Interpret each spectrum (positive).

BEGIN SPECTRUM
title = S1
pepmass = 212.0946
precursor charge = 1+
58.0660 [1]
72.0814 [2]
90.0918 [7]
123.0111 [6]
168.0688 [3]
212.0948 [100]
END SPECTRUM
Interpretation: Ion formula C7H18NO4S+; adduct and structure open. Class: Organic sulfonic acids and derivatives. RT 649 s. Energy setting: 35.
Annotated peaks: 58.0660 C3H8N+; 72.0814 C4H10N+; 90.0918 C4H12NO+; 123.0111 C3H7O3S+; 168.0688 C5H14NO3S+; 212.0948 precursor

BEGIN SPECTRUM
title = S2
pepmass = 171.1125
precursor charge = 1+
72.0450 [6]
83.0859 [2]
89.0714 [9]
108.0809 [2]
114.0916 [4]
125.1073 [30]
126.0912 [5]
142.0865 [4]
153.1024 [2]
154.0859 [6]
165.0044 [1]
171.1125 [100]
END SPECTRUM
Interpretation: Ion formula C8H15N2O2+; adduct and structure open. RT 652 s. Energy setting: 35.
Annotated peaks: 72.0450 C3H6NO+; 83.0859 C6H11+; 89.0714 C3H9N2O+; 108.0809 C7H10N+; 114.0916 C6H12NO+; 125.1073 C7H13N2+; 126.0912 C7H12NO+; 142.0865 C7H12NO2+; 153.1024 C8H13N2O+; 154.0859 C8H12NO2+; 171.1125 precursor
Chance of each structure for C8H14N2O2 [M+H]+: 0.10 1,5-diazecane-2,6-dione, O=C1CCCCNC(=O)CCN1; 0.90 something else

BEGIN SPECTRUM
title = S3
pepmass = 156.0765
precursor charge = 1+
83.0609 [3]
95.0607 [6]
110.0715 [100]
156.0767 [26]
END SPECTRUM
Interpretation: [M+H]+ of C6H9N3O2: histidine, NC(Cc1c[nH]cn1)C(=O)O. Class: Carboxylic acids and derivatives. RT 659 s. Energy setting: 35.
Annotated peaks: 95.0607 C5H7N2+; 110.0715 C5H8N3+ histidine immonium; 156.0767 precursor
Chance of each structure for C6H9N3O2 [M+H]+: 0.91 histidine, NC(Cc1c[nH]cn1)C(=O)O; 0.09 something else

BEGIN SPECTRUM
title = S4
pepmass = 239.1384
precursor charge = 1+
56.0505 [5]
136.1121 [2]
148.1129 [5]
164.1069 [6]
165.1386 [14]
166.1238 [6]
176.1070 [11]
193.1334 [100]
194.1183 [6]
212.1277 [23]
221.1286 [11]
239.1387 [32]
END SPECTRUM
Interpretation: Ion formula C12H19N2O3+; adduct and structure open. Class: Carboxylic acids and derivatives. RT 667 s. Energy setting: 35.
Annotated peaks: 56.0505 C3H6N+; 148.1129 C10H14N+; 164.1069 C10H14NO+; 165.1386 C10H17N2+; 166.1238 C10H16NO+; 176.1070 C11H14NO+; 193.1334 C11H17N2O+; 194.1183 C11H16NO2+; 212.1277 C11H18NO3+; 221.1286 C12H17N2O2+; 239.1387 precursor
Chance of each structure for C12H18N2O3 [M+H]+: 0.04 O=C(O)C1C2CNCC(C2)C2CCCC(=O)N21; 0.04 2-amino-6-(2-formyl-5-methylpyrrol-1-yl)hexanoic acid, Cc1ccc(C=O)n1CCCCC(N)C(=O)O (in silico); 0.03 O=C(O)C1CC2(CN1)CC1(CCCC1)NC2=O; 0.89 something else

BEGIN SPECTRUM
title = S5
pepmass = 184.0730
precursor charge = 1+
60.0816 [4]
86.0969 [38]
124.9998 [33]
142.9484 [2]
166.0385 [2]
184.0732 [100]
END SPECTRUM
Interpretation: Ion formula C5H15NO4P+; adduct and structure open. RT 670 s. Energy setting: 35.
Annotated peaks: 60.0816 C3H10N+; 86.0969 C5H12N+; 124.9998 C2H6O4P+; 184.0732 precursor

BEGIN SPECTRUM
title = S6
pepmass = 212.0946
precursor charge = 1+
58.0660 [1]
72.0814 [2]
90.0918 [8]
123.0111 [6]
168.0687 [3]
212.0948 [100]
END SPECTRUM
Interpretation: Ion formula C7H18NO4S+; adduct and structure open. Class: Organic sulfonic acids and derivatives. RT 674 s. Energy setting: 35.
Annotated peaks: 58.0660 C3H8N+; 72.0814 C4H10N+; 90.0918 C4H12NO+; 123.0111 C3H7O3S+; 168.0687 C5H14NO3S+; 212.0948 precursor

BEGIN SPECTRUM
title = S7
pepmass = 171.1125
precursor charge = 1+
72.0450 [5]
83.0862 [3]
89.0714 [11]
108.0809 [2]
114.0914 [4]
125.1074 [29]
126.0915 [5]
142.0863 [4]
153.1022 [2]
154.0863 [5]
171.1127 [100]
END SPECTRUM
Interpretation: Ion formula C8H15N2O2+; adduct and structure open. RT 677 s. Energy setting: 35.
Annotated peaks: 72.0450 C3H6NO+; 83.0862 C6H11+; 89.0714 C3H9N2O+; 108.0809 C7H10N+; 114.0914 C6H12NO+; 125.1074 C7H13N2+; 126.0915 C7H12NO+; 142.0863 C7H12NO2+; 153.1022 C8H13N2O+; 154.0863 C8H12NO2+; 171.1127 precursor
Chance of each structure for C8H14N2O2 [M+H]+: 0.10 1,5-diazecane-2,6-dione, O=C1CCCCNC(=O)CCN1; 0.90 something else

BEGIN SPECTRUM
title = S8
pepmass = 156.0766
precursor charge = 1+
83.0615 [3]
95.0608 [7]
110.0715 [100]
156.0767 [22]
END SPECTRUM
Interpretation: [M+H]+ of C6H9N3O2: histidine, NC(Cc1c[nH]cn1)C(=O)O. Class: Carboxylic acids and derivatives. RT 684 s. Energy setting: 35.
Annotated peaks: 95.0608 C5H7N2+; 110.0715 C5H8N3+ histidine immonium; 156.0767 precursor
Chance of each structure for C6H9N3O2 [M+H]+: 0.90 histidine, NC(Cc1c[nH]cn1)C(=O)O; 0.10 something else

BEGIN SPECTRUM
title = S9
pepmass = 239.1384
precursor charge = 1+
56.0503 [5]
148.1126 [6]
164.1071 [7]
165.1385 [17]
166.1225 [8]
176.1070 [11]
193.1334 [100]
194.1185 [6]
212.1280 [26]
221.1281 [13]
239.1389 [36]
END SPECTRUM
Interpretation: Ion formula C12H19N2O3+; adduct and structure open. Class: Carboxylic acids and derivatives. RT 691 s. Energy setting: 35.
Annotated peaks: 56.0503 C3H6N+; 148.1126 C10H14N+; 164.1071 C10H14NO+; 165.1385 C10H17N2+; 166.1225 C10H16NO+; 176.1070 C11H14NO+; 193.1334 C11H17N2O+; 194.1185 C11H16NO2+; 212.1280 C11H18NO3+; 221.1281 C12H17N2O2+; 239.1389 precursor
Chance of each structure for C12H18N2O3 [M+H]+: 0.04 O=C(O)C1C2CNCC(C2)C2CCCC(=O)N21; 0.04 2-amino-6-(2-formyl-5-methylpyrrol-1-yl)hexanoic acid, Cc1ccc(C=O)n1CCCCC(N)C(=O)O (in silico); 0.03 O=C(O)C1CC2(CN1)CC1(CCCC1)NC2=O; 0.89 something else

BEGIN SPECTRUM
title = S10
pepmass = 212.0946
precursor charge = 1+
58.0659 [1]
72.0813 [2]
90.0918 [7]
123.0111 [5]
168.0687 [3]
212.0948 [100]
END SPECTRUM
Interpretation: Ion formula C7H18NO4S+; adduct and structure open. Class: Organic sulfonic acids and derivatives. RT 697 s. Energy setting: 35.
Annotated peaks: 58.0659 C3H8N+; 72.0813 C4H10N+; 90.0918 C4H12NO+; 123.0111 C3H7O3S+; 168.0687 C5H14NO3S+; 212.0948 precursor

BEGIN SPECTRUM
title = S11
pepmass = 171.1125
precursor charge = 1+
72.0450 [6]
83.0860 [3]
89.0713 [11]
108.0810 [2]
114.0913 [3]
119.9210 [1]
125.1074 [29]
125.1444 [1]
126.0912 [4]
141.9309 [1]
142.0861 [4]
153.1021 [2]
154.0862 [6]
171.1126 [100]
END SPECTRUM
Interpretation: Ion formula C8H15N2O2+; adduct and structure open. RT 701 s. Energy setting: 35.
Annotated peaks: 72.0450 C3H6NO+; 83.0860 C6H11+; 89.0713 C3H9N2O+; 108.0810 C7H10N+; 114.0913 C6H12NO+; 125.1074 C7H13N2+; 126.0912 C7H12NO+; 142.0861 C7H12NO2+; 153.1021 C8H13N2O+; 154.0862 C8H12NO2+; 171.1126 precursor
Chance of each structure for C8H14N2O2 [M+H]+: 0.10 1,5-diazecane-2,6-dione, O=C1CCCCNC(=O)CCN1; 0.90 something else

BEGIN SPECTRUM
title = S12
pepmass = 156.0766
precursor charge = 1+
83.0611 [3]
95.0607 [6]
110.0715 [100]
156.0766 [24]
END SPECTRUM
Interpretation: [M+H]+ of C6H9N3O2: histidine, NC(Cc1c[nH]cn1)C(=O)O. Class: Carboxylic acids and derivatives. RT 707 s. Energy setting: 35.
Annotated peaks: 95.0607 C5H7N2+; 110.0715 C5H8N3+ histidine immonium; 156.0766 precursor
Chance of each structure for C6H9N3O2 [M+H]+: 0.90 histidine, NC(Cc1c[nH]cn1)C(=O)O; 0.10 something else

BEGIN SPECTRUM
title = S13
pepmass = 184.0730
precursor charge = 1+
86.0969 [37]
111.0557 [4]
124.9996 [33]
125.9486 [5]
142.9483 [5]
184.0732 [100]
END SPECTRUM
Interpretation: Ion formula C5H15NO4P+; adduct and structure open. RT 711 s. Energy setting: 35.
Annotated peaks: 86.0969 C5H12N+; 124.9996 C2H6O4P+; 184.0732 precursor

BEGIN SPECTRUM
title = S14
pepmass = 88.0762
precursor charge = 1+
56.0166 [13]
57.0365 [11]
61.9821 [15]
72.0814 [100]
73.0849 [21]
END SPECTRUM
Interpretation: No annotation. RT 718 s. Energy setting: 35.

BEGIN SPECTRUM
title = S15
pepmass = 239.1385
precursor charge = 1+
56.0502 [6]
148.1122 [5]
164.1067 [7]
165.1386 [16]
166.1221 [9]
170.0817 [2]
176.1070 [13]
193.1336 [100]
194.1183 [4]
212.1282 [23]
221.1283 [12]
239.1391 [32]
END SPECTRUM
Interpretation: Ion formula C12H19N2O3+; adduct and structure open. RT 718 s. Energy setting: 35.
Annotated peaks: 56.0502 C3H6N+; 148.1122 C10H14N+; 164.1067 C10H14NO+; 165.1386 C10H17N2+; 166.1221 C10H16NO+; 176.1070 C11H14NO+; 193.1336 C11H17N2O+; 194.1183 C11H16NO2+; 212.1282 C11H18NO3+; 221.1283 C12H17N2O2+; 239.1391 precursor
Chance of each structure for C12H18N2O3 [M+H]+: 0.04 O=C(O)C1C2CNCC(C2)C2CCCC(=O)N21; 0.04 2-amino-6-(2-formyl-5-methylpyrrol-1-yl)hexanoic acid, Cc1ccc(C=O)n1CCCCC(N)C(=O)O (in silico); 0.03 O=C(O)C1CC2(CN1)CC1(CCCC1)NC2=O; 0.89 something else

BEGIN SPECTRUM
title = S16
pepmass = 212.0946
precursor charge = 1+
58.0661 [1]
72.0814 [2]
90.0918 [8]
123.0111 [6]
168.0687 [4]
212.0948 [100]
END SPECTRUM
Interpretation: Ion formula C7H18NO4S+; adduct and structure open. Class: Organic sulfonic acids and derivatives. RT 721 s. Energy setting: 35.
Annotated peaks: 58.0661 C3H8N+; 72.0814 C4H10N+; 90.0918 C4H12NO+; 123.0111 C3H7O3S+; 168.0687 C5H14NO3S+; 212.0948 precursor

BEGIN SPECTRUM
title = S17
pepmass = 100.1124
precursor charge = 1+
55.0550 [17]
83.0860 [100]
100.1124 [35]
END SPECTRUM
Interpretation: Ion formula C6H14N+; adduct and structure open. RT 721 s. Energy setting: 35.
Annotated peaks: 55.0550 C4H7+; 83.0860 C6H11+; 100.1124 precursor

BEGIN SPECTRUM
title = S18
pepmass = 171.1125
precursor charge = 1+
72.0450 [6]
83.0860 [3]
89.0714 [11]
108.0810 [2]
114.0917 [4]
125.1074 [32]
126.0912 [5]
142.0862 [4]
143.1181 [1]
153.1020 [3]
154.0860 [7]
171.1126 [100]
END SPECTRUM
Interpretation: Ion formula C8H15N2O2+; adduct and structure open. RT 725 s. Energy setting: 35.
Annotated peaks: 72.0450 C3H6NO+; 83.0860 C6H11+; 89.0714 C3H9N2O+; 108.0810 C7H10N+; 114.0917 C6H12NO+; 125.1074 C7H13N2+; 126.0912 C7H12NO+; 142.0862 C7H12NO2+; 153.1020 C8H13N2O+; 154.0860 C8H12NO2+; 171.1126 precursor
Chance of each structure for C8H14N2O2 [M+H]+: 0.10 1,5-diazecane-2,6-dione, O=C1CCCCNC(=O)CCN1; 0.90 something else

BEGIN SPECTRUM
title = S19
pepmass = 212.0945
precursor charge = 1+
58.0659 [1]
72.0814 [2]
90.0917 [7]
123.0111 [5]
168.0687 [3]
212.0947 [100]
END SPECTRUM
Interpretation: Ion formula C7H18NO4S+; adduct and structure open. Class: Organic sulfonic acids and derivatives. RT 745 s. Energy setting: 35.
Annotated peaks: 58.0659 C3H8N+; 72.0814 C4H10N+; 90.0917 C4H12NO+; 123.0111 C3H7O3S+; 168.0687 C5H14NO3S+; 212.0947 precursor

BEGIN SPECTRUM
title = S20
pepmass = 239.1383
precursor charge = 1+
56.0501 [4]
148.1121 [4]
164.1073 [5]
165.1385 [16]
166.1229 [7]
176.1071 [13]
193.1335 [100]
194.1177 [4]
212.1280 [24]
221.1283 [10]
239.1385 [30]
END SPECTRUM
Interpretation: Ion formula C12H19N2O3+; adduct and structure open. Class: Carboxylic acids and derivatives. RT 752 s. Energy setting: 35.
Annotated peaks: 56.0501 C3H6N+; 148.1121 C10H14N+; 164.1073 C10H14NO+; 165.1385 C10H17N2+; 166.1229 C10H16NO+; 176.1071 C11H14NO+; 193.1335 C11H17N2O+; 194.1177 C11H16NO2+; 212.1280 C11H18NO3+; 221.1283 C12H17N2O2+; 239.1385 precursor
Chance of each structure for C12H18N2O3 [M+H]+: 0.04 O=C(O)C1C2CNCC(C2)C2CCCC(=O)N21; 0.04 2-amino-6-(2-formyl-5-methylpyrrol-1-yl)hexanoic acid, Cc1ccc(C=O)n1CCCCC(N)C(=O)O (in silico); 0.03 O=C(O)C1CC2(CN1)CC1(CCCC1)NC2=O; 0.89 something else

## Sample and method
Organism or sample type: Mus musculus
Mass spectrometer: Thermo Q Exactive Orbitrap
Sample metadata: health: diabetic pregnancy (hyperglycemic); genotype: Akita diabetic dam; material: fetal heart; time: embryonic day 12; treatment: 13C-glucose infusion of dam for 3 hours; chromatography: HILIC; SeQuant ZIC-HILIC (150 x 2.1mm,5um)
Dataset: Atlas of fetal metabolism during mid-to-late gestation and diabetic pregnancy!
